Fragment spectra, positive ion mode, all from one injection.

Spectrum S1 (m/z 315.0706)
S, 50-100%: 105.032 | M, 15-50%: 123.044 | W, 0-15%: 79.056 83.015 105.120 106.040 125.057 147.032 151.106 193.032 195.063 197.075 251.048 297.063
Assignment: Composition C13H15O9+; not identified further. This ion alone may not settle the call. Elutes at 1.2 min.
Annotated peaks: 105.032 = C7H5O+; 123.044 = C7H7O2+ loss of C6H8O7; 193.032 = C6H9O7+ loss of C7H6O2; 195.063 = C10H11O4+ loss of C3H4O5

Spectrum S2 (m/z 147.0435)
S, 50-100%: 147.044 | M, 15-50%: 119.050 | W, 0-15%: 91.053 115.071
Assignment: Composition C9H7O2+; not identified further. Elutes at 1.2 min.
Annotated peaks: 91.053 = C7H7+ loss of C2O2; 119.050 = C8H7O+ loss of CO; 147.044 = C9H7O2+ (precursor)

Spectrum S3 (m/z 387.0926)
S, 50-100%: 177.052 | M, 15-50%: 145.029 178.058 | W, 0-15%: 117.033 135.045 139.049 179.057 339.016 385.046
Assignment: Ion C16H19O11+, likely [M+H]+ of C16H18O11; structure open. Elutes at 1.3 min.
Annotated peaks: 117.033 = C8H5O+; 135.045 = C8H7O2+; 145.029 = C9H5O2+; 177.052 = C10H9O3+
Possible structures for C16H18O11 [M+H]+ (probability): O-Feruloylgalactaric acid, COc1cc(C=CC(=O)OC(C(=O)O)C(O)C(O)C(O)C(=O)O)ccc1O: 30%; something else: 70%

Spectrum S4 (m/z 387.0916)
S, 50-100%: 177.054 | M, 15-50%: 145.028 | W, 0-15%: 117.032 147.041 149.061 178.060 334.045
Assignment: Ion C16H19O11+, likely [M+H]+ of C16H18O11; structure open. Elutes at 1.3 min.
Annotated peaks: 117.032 = C8H5O+; 145.028 = C9H5O2+; 149.061 = C9H9O2+; 177.054 = C10H9O3+
Possible structures for C16H18O11 [M+H]+ (probability): O-Feruloylgalactaric acid, COc1cc(C=CC(=O)OC(C(=O)O)C(O)C(O)C(O)C(=O)O)ccc1O: 30%; something else: 70%

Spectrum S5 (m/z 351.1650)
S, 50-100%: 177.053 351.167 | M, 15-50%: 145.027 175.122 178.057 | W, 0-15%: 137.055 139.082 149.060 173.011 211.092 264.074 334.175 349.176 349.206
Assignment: Ion C16H23N4O5+, likely [M+H]+ of C16H22N4O5; structure open. Class: Carboxylic acids and derivatives. Elutes at 1.4 min.
Annotated peaks: 137.055 = C3H9N2O4+; 145.027 = C9H5O2+; 149.060 = C9H9O2+; 175.122 = C11H15N2+ loss of C5H8N2O5; 177.053 = C10H9O3+ loss of C6H14N4O2; 351.167 = C16H23N4O5+ (precursor)
Possible structures for C16H22N4O5 [M+H]+ (probability): COc1cc(C=CC(=O)NC(CCCNC(=N)N)C(=O)O)ccc1O (in silico): 20%; COc1ccc(C=CC(=O)NC(CCCN=C(N)N)C(=O)O)cc1O: 6%; something else: 74%

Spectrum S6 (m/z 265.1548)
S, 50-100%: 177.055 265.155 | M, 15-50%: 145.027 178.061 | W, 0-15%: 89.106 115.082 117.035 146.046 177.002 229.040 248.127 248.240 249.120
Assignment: Formula C14H20N2O3, ion [M+H]+. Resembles Feruloylputrescine (COc1cc(C=CC(=O)NCCCCN)ccc1O) but not peak for peak; possibly an isomer. Compound class: Phenylpropanoids and polyketides / Cinnamic acids and derivatives. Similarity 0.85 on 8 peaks. Elutes at 1.5 min.
Annotated peaks: 89.106 = C4H13N2+ loss of C10H8O3; 145.027 = C9H5O2+ loss of C5H16N2O; 177.055 = C10H9O3+ loss of C4H12N2; 248.127 = C14H18NO3+ loss of NH3; 265.155 = C14H21N2O3+ (precursor)

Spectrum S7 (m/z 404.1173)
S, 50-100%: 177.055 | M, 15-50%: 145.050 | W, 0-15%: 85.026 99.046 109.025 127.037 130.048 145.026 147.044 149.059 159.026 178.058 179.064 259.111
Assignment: Composition C16H22NO11+; not identified further. This ion alone may not settle the call. Elutes at 1.5 min.
Annotated peaks: 127.037 = C6H7O3+; 145.050 = C6H9O4+; 147.044 = C9H7O2+; 149.059 = C9H9O2+; 177.055 = C10H9O3+

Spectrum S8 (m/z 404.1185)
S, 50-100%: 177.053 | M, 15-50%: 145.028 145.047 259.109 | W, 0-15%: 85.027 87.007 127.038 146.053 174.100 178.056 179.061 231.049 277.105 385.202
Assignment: Composition C16H22NO11+; not identified further. This ion alone may not settle the call. Elutes at 1.6 min.
Annotated peaks: 85.027 = C4H5O2+; 87.007 = C3H3O3+; 127.038 = C6H7O3+; 145.028 = C9H5O2+; 145.047 = C6H9O4+; 177.053 = C10H9O3+; 231.049 = C9H11O7+ loss of C7H11NO4; 277.105 = C15H17O5+ loss of CH5NO6

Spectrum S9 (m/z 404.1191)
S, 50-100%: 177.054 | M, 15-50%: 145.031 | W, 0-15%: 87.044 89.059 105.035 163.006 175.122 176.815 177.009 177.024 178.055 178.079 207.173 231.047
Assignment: Composition C16H22NO11+; not identified further. This ion alone may not settle the call. Elutes at 1.7 min.
Annotated peaks: 87.044 = C4H7O2+; 89.059 = C4H9O2+; 177.054 = C10H9O3+

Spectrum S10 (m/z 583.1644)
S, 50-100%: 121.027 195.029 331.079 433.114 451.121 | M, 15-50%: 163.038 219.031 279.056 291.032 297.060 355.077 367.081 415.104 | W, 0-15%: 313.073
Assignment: Ion C26H31O15+, likely [M+H]+ of C26H30O15; structure open. Elutes at 1.8 min.
Annotated peaks: 121.027 = C7H5O2+; 163.038 = C9H7O3+; 195.029 = C9H7O5+; 279.056 = C6H15O12+; 291.032 = C10H11O10+; 297.060 = C13H13O8+; 313.073 = C10H17O11+; 331.079 = C17H15O7+; 355.077 = C19H15O7+; 451.121 = C21H23O11+ loss of C5H8O4

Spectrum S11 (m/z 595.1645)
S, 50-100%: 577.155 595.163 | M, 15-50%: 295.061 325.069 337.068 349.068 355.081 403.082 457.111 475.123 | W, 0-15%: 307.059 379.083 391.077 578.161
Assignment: Tentative: Vicenin 2 (C27H30O15, [M+H]+), c1(-c2ccc(O)cc2)cc(=O)c2c(O)c(C3OC(CO)C(O)C(O)C3O)c(O)c(C3OC(CO)C(O)C(O)C3O)c2o1, or a close isomer. Compound class: Flavonoids. Elutes at 1.8 min.
Annotated peaks: 295.061 = C17H11O5+; 307.059 = C18H11O5+; 325.069 = C18H13O6+; 337.068 = C19H13O6+; 355.081 = C19H15O7+; 379.083 = C14H19O12+; 403.082 = C16H19O12+ loss of C11H12O3; 457.111 = C23H21O10+ loss of C4H10O5; 475.123 = C23H23O11+ loss of C4H8O4; 577.155 = C27H29O14+ loss of H2O; 595.163 = C27H31O15+ (precursor)

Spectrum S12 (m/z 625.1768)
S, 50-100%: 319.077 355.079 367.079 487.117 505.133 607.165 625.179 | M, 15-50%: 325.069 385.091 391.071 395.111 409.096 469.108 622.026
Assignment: Composition C28H33O16+; not identified further. Elutes at 1.9 min.
Annotated peaks: 325.069 = C18H13O6+; 355.079 = C19H15O7+; 367.079 = C20H15O7+; 385.091 = C20H17O8+; 391.071 = C11H19O15+; 395.111 = C22H19O7+; 409.096 = C15H21O13+; 505.133 = C24H25O12+ loss of C4H8O4; 607.165 = C28H31O15+ loss of H2O; 625.179 = C28H33O16+ (precursor)

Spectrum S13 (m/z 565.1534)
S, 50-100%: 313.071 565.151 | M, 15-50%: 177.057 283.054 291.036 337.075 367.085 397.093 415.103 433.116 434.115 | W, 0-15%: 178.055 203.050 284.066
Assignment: Ion C26H29O14+, likely [M+H]+ of C26H28O14; structure open. Elutes at 1.9 min.
Annotated peaks: 291.036 = C10H11O10+; 313.071 = C17H13O6+; 337.075 = C12H17O11+; 367.085 = C13H19O12+ loss of C13H10O2; 433.116 = C21H21O10+ loss of C5H8O4; 565.151 = C26H29O14+ (precursor)

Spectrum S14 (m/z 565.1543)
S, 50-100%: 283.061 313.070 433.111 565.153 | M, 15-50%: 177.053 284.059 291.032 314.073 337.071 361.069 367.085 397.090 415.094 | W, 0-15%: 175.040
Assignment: Composition C26H29O14+; not identified further. Class: Flavonoids. Elutes at 2.0 min.
Annotated peaks: 175.040 = C10H7O3+; 177.053 = C10H9O3+; 283.061 = C16H11O5+; 291.032 = C10H11O10+; 313.070 = C17H13O6+; 337.071 = C19H13O6+; 367.085 = C13H19O12+ loss of C13H10O2; 397.090 = C21H17O8+ loss of C5H12O6; 433.111 = C21H21O10+ loss of C5H8O4; 565.153 = C26H29O14+ (precursor)
Possible structures for C26H28O14 [M+H]+ (probability): O=c1cc(-c2ccc(O)cc2)oc2c(C3OC(CO)C(O)C(O)C3OC3OC(CO)C(O)C3O)c(O)cc(O)c12: 15%; something else: 85%

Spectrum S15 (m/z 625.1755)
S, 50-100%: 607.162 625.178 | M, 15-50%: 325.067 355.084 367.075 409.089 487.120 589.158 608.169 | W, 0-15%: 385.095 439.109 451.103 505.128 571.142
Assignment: Composition C28H33O16+; not identified further. Elutes at 2.0 min.
Annotated peaks: 325.067 = C18H13O6+; 355.084 = C12H19O12+; 385.095 = C13H21O13+; 439.109 = C16H23O14+ loss of C12H10O2; 451.103 = C17H23O14+ loss of C11H10O2; 487.120 = C24H23O11+ loss of C4H10O5; 505.128 = C24H25O12+ loss of C4H8O4; 571.142 = C28H27O13+ loss of 3 H2O; 589.158 = C28H29O14+ loss of 2 H2O; 607.162 = C28H31O15+ loss of H2O; 625.178 = C28H33O16+ (precursor)

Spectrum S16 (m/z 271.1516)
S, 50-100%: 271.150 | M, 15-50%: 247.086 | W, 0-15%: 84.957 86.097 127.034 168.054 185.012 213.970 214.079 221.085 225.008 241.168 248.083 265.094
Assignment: No annotation. Elutes at 2.2 min.

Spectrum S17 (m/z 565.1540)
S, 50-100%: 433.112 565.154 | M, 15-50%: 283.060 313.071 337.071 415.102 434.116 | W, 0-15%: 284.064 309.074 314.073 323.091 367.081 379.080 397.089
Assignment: Composition C26H29O14+; not identified further. Class: Flavonoids. Elutes at 2.3 min.
Annotated peaks: 283.060 = C16H11O5+; 309.074 = C18H13O5+; 313.071 = C17H13O6+; 323.091 = C19H15O5+; 337.071 = C19H13O6+; 367.081 = C20H15O7+ loss of C6H14O7; 397.089 = C21H17O8+ loss of C5H12O6; 415.102 = C21H19O9+ loss of C5H10O5; 433.112 = C21H21O10+ loss of C5H8O4; 565.154 = C26H29O14+ (precursor)

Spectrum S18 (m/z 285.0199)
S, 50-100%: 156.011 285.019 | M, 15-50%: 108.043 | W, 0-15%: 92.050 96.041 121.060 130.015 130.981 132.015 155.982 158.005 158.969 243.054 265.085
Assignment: [M+H]+ of C10H9ClN4O2S. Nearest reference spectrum Sulfachloropyridazine, c1(NS(=O)(=O)c2ccc(N)cc2)ccc(Cl)nn1; the fit is partial, so an isomer is as likely. Could also be Sulfaclozine (Nc1ccc(S(=O)(=O)Nc2cncc(Cl)n2)cc1). Compound class: Benzenoids / Benzene and substituted derivatives. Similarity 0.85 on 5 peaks. Elutes at 2.3 min.
Annotated peaks: 92.050 = C6H6N+ loss of C4H4ClN3O2S; 108.043 = C6H6NO+ loss of C4H4ClN3OS; 130.015 = C4H5ClN3+ loss of C6H5NO2S; 156.011 = C6H6NO2S+ loss of C4H4ClN3; 285.019 = C10H10ClN4O2S+ (precursor)

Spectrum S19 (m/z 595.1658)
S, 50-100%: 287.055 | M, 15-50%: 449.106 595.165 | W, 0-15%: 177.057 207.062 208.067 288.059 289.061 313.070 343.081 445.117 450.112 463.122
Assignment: Composition C27H31O15+; not identified further. Class: Flavonoids. Elutes at 2.3 min.
Annotated peaks: 287.055 = C15H11O6+; 313.070 = C17H13O6+; 343.081 = C18H15O7+; 449.106 = C21H21O11+ loss of C6H10O4; 463.122 = C22H23O11+ loss of C5H8O4; 595.165 = C27H31O15+ (precursor)

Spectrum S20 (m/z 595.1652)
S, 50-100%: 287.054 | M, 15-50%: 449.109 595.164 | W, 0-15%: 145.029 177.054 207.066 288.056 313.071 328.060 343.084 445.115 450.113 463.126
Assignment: Tentative: kaempferol-3-O-rutinoside (C27H30O15, [M+H]+), CC1OC(OCC2OC(Oc3c(-c4ccc(O)cc4)oc4cc(O)cc(O)c4c3=O)C(O)C(O)C2O)C(O)C(O)C1O, or a close isomer. Ambiguous: Luteolin 7-rutinoside (CC1OC(OCC2OC(Oc3cc(O)c4c(=O)cc(-c5ccc(O)c(O)c5)oc4c3)C(O)C(O)C2O)C(O)C(O)C1O) fits too. Compound class: Flavonoids. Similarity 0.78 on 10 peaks. Elutes at 2.3 min.
Annotated peaks: 287.054 = C15H11O6+; 449.109 = C21H21O11+ loss of C6H10O4; 595.164 = C27H31O15+ (precursor)

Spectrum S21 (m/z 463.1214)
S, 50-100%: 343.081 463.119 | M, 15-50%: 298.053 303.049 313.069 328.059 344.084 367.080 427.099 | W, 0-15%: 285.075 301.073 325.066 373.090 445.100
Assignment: Composition C22H23O11+; not identified further. Elutes at 2.4 min.
Annotated peaks: 285.075 = C16H13O5+ loss of C6H10O6; 303.049 = C15H11O7+ loss of C7H12O4; 313.069 = C17H13O6+ loss of C5H10O5; 343.081 = C18H15O7+ loss of C4H8O4; 367.080 = C20H15O7+ loss of C2H8O4; 373.090 = C19H17O8+ loss of C3H6O3; 427.099 = C22H19O9+ loss of 2 H2O; 463.119 = C22H23O11+ (precursor)

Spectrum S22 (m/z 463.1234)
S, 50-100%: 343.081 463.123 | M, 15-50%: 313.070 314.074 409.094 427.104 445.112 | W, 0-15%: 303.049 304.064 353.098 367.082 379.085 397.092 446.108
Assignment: Composition C22H23O11+; not identified further. Elutes at 2.4 min.
Annotated peaks: 303.049 = C15H11O7+ loss of C7H12O4; 313.070 = C17H13O6+ loss of C5H10O5; 343.081 = C18H15O7+ loss of C4H8O4; 353.098 = C20H17O6+ loss of C2H6O5; 367.082 = C20H15O7+ loss of C2H8O4; 397.092 = C21H17O8+ loss of CH6O3; 409.094 = C22H17O8+ loss of 3 H2O; 427.104 = C22H19O9+ loss of 2 H2O; 445.112 = C22H21O10+ loss of H2O; 463.123 = C22H23O11+ (precursor)

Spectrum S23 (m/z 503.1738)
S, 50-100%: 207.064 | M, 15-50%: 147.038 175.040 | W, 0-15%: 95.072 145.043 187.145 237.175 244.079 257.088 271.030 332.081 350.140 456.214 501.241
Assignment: No annotation. Elutes at 2.4 min.

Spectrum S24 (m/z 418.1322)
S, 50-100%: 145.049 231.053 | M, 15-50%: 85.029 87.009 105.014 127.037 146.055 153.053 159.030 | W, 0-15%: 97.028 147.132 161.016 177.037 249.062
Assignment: Composition C17H24NO11+; not identified further. Class: Organooxygen compounds. Elutes at 2.5 min.
Annotated peaks: 85.029 = C4H5O2+; 87.009 = C3H3O3+; 97.028 = C5H5O2+; 127.037 = C6H7O3+; 145.049 = C6H9O4+; 153.053 = C8H9O3+

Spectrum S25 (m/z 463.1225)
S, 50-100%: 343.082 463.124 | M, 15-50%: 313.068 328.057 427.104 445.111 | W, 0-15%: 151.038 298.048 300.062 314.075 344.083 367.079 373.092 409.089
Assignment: Composition C22H23O11+; not identified further. Class: Flavonoids. Elutes at 2.5 min.
Annotated peaks: 151.038 = C8H7O3+; 313.068 = C17H13O6+ loss of C5H10O5; 343.082 = C18H15O7+ loss of C4H8O4; 367.079 = C20H15O7+ loss of C2H8O4; 373.092 = C19H17O8+ loss of C3H6O3; 409.089 = C22H17O8+ loss of 3 H2O; 427.104 = C22H19O9+ loss of 2 H2O; 445.111 = C22H21O10+ loss of H2O; 463.124 = C22H23O11+ (precursor)

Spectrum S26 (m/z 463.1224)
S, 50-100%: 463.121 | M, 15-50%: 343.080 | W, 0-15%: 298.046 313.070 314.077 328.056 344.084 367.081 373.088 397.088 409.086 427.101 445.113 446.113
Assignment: Composition C22H23O11+; not identified further. Class: Flavonoids. Elutes at 2.5 min.
Annotated peaks: 313.070 = C17H13O6+ loss of C5H10O5; 343.080 = C18H15O7+ loss of C4H8O4; 367.081 = C20H15O7+ loss of C2H8O4; 373.088 = C19H17O8+ loss of C3H6O3; 397.088 = C21H17O8+ loss of CH6O3; 427.101 = C22H19O9+ loss of 2 H2O; 445.113 = C22H21O10+ loss of H2O; 463.121 = C22H23O11+ (precursor)

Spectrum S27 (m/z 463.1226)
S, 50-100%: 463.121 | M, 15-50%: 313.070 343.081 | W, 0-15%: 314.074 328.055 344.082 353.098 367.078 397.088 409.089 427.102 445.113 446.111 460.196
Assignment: Composition C22H23O11+; not identified further. Class: Flavonoids. Elutes at 2.5 min.
Annotated peaks: 313.070 = C17H13O6+ loss of C5H10O5; 343.081 = C18H15O7+ loss of C4H8O4; 353.098 = C20H17O6+ loss of C2H6O5; 367.078 = C20H15O7+ loss of C2H8O4; 397.088 = C21H17O8+ loss of CH6O3; 409.089 = C22H17O8+ loss of 3 H2O; 427.102 = C22H19O9+ loss of 2 H2O; 445.113 = C22H21O10+ loss of H2O; 463.121 = C22H23O11+ (precursor)

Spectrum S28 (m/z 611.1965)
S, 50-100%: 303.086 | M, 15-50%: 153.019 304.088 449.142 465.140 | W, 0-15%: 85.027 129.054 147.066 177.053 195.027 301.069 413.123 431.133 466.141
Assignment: Putatively Hesperidin (C28H34O15, [M+H]+): COc1ccc(C2CC(=O)c3c(O)cc(OC4OC(COC5OC(C)C(O)C(O)C5O)C(O)C(O)C4O)cc3O2)cc1O Alternative with the same formula: 7-[(2-O-alpha-L-Rhamnopyranosyl-beta-D-glucopyranosyl)oxy]-4',5-dihydroxy-3'-methoxyflavanone (COc1cc(C2CC(=O)c3c(O)cc(OC4OC(CO)C(O)C(O)C4OC4OC(C)C(O)C(O)C4O)cc3O2)ccc1O). (Phenylpropanoids and polyketides / Flavonoids). Elutes at 2.6 min.
Annotated peaks: 85.027 = C4H5O2+; 129.054 = C6H9O3+; 147.066 = C6H11O4+; 177.053 = C10H9O3+; 195.027 = C9H7O5+; 303.086 = C16H15O6+; 413.123 = C22H21O8+ loss of C6H14O7; 431.133 = C22H23O9+ loss of C6H12O6; 449.142 = C22H25O10+ loss of C6H10O5; 465.140 = C22H25O11+ loss of C6H10O4

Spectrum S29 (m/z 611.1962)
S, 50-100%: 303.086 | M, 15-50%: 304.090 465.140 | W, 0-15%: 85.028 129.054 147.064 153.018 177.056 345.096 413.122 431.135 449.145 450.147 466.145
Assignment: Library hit: Hesperidin; C28H34O15; [M+H]+; COc1ccc(C2CC(=O)c3c(O)cc(OC4OC(COC5OC(C)C(O)C(O)C5O)C(O)C(O)C4O)cc3O2)cc1O. The spectrum does not separate it from 7-[(2-O-alpha-L-Rhamnopyranosyl-beta-D-glucopyranosyl)oxy]-4',5-dihydroxy-3'-methoxyflavanone (COc1cc(C2CC(=O)c3c(O)cc(OC4OC(CO)C(O)C(O)C4OC4OC(C)C(O)C(O)C4O)cc3O2)ccc1O). Compound class: Flavonoids. Elutes at 2.6 min.
Annotated peaks: 85.028 = C4H5O2+; 129.054 = C6H9O3+; 147.064 = C6H11O4+; 153.018 = C7H5O4+; 177.056 = C10H9O3+; 303.086 = C16H15O6+; 345.096 = C18H17O7+; 413.122 = C22H21O8+ loss of C6H14O7; 449.145 = C22H25O10+ loss of C6H10O5; 465.140 = C22H25O11+ loss of C6H10O4

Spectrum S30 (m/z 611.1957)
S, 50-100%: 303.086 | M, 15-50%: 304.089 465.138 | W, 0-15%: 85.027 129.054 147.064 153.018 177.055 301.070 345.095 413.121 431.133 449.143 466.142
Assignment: [M+H]+ of Hesperidin (C28H34O15); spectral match. COc1ccc(C2CC(=O)c3c(O)cc(OC4OC(COC5OC(C)C(O)C(O)C5O)C(O)C(O)C4O)cc3O2)cc1O Could also be Neohesperidin (COc1ccc(C2CC(=O)c3c(O)cc(OC4OC(CO)C(O)C(O)C4OC4OC(C)C(O)C(O)C4O)cc3O2)cc1O). Compound class: Flavonoids. Elutes at 2.6 min.
Annotated peaks: 85.027 = C4H5O2+; 129.054 = C6H9O3+; 147.064 = C6H11O4+; 153.018 = C7H5O4+; 177.055 = C10H9O3+; 303.086 = C16H15O6+; 345.095 = C18H17O7+; 413.121 = C22H21O8+ loss of C6H14O7; 431.133 = C22H23O9+ loss of C6H12O6; 449.143 = C22H25O10+ loss of C6H10O5; 465.138 = C22H25O11+ loss of C6H10O4

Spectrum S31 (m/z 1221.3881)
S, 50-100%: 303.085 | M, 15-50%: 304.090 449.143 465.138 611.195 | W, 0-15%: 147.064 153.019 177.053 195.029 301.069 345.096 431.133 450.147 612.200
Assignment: Composition C56H69O30+; not identified further. Class: Flavonoids. Elutes at 2.6 min.
Annotated peaks: 147.064 = C6H11O4+; 153.019 = C7H5O4+; 177.053 = C10H9O3+; 195.029 = C9H7O5+; 301.069 = C16H13O6+; 303.085 = C16H15O6+; 345.096 = C18H17O7+; 431.133 = C22H23O9+; 449.143 = C22H25O10+; 465.138 = C22H25O11+
Possible structures for C28H34O15 [2M+H]+ (probability): Hesperidin, COc1ccc(C2CC(=O)c3c(O)cc(OC4OC(COC5OC(C)C(O)C(O)C5O)C(O)C(O)C4O)cc3O2)cc1O: 30%; Neohesperidin, COc1ccc(C2CC(=O)c3c(O)cc(OC4OC(CO)C(O)C(O)C4OC4OC(C)C(O)C(O)C4O)cc3O2)cc1O: 15%; Clematin, COc1cc(C2CC(=O)c3c(O)cc(OC4OC(COC5OC(C)C(O)C(O)C5O)C(O)C(O)C4O)cc3O2)ccc1O: 4%; something else: 51%

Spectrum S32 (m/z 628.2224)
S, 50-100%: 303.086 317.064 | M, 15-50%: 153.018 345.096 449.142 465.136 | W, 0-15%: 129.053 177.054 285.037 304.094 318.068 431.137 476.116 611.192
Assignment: Hesperidin, COc1ccc(C2CC(=O)c3c(O)cc(OC4OC(COC5OC(C)C(O)C(O)C5O)C(O)C(O)C4O)cc3O2)cc1O or a close isomer (C28H34O15, [M+NH4]+). Elutes at 2.6 min.
Annotated peaks: 129.053 = C6H9O3+; 153.018 = C7H5O4+; 177.054 = C10H9O3+; 285.037 = C15H9O6+; 303.086 = C16H15O6+; 317.064 = C16H13O7+; 345.096 = C18H17O7+; 431.137 = C15H27O14+ loss of C13H11NO; 449.142 = C22H25O10+ loss of C6H13NO5; 465.136 = C22H25O11+ loss of C6H13NO4; 611.192 = C28H35O15+ loss of NH3
Possible structures for C28H34O15 [M+NH4]+ (probability): Hesperidin, COc1ccc(C2CC(=O)c3c(O)cc(OC4OC(COC5OC(C)C(O)C(O)C5O)C(O)C(O)C4O)cc3O2)cc1O: 19%; Neohesperidin, COc1ccc(C2CC(=O)c3c(O)cc(OC4OC(CO)C(O)C(O)C4OC4OC(C)C(O)C(O)C4O)cc3O2)cc1O: 4%; something else: 77%

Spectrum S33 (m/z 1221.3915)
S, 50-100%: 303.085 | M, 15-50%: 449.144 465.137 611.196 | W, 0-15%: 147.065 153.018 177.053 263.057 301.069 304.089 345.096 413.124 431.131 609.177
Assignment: Composition C56H69O30+; not identified further. Class: Flavonoids. Elutes at 2.7 min.
Annotated peaks: 147.065 = C6H11O4+; 153.018 = C7H5O4+; 177.053 = C10H9O3+; 301.069 = C16H13O6+; 303.085 = C16H15O6+; 345.096 = C18H17O7+; 431.131 = C22H23O9+; 465.137 = C22H25O11+
Possible structures for C28H34O15 [2M+H]+ (probability): Hesperidin, COc1ccc(C2CC(=O)c3c(O)cc(OC4OC(COC5OC(C)C(O)C(O)C5O)C(O)C(O)C4O)cc3O2)cc1O: 30%; Neohesperidin, COc1ccc(C2CC(=O)c3c(O)cc(OC4OC(CO)C(O)C(O)C4OC4OC(C)C(O)C(O)C4O)cc3O2)cc1O: 15%; Clematin, COc1cc(C2CC(=O)c3c(O)cc(OC4OC(COC5OC(C)C(O)C(O)C5O)C(O)C(O)C4O)cc3O2)ccc1O: 4%; something else: 51%

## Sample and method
Species: Citrus sinensis
Mass spectrometer: maXis 4G
Study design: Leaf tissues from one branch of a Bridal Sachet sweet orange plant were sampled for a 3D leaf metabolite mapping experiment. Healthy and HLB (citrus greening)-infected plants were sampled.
This injection: material: leaf; extract: ethanol (100%)
Data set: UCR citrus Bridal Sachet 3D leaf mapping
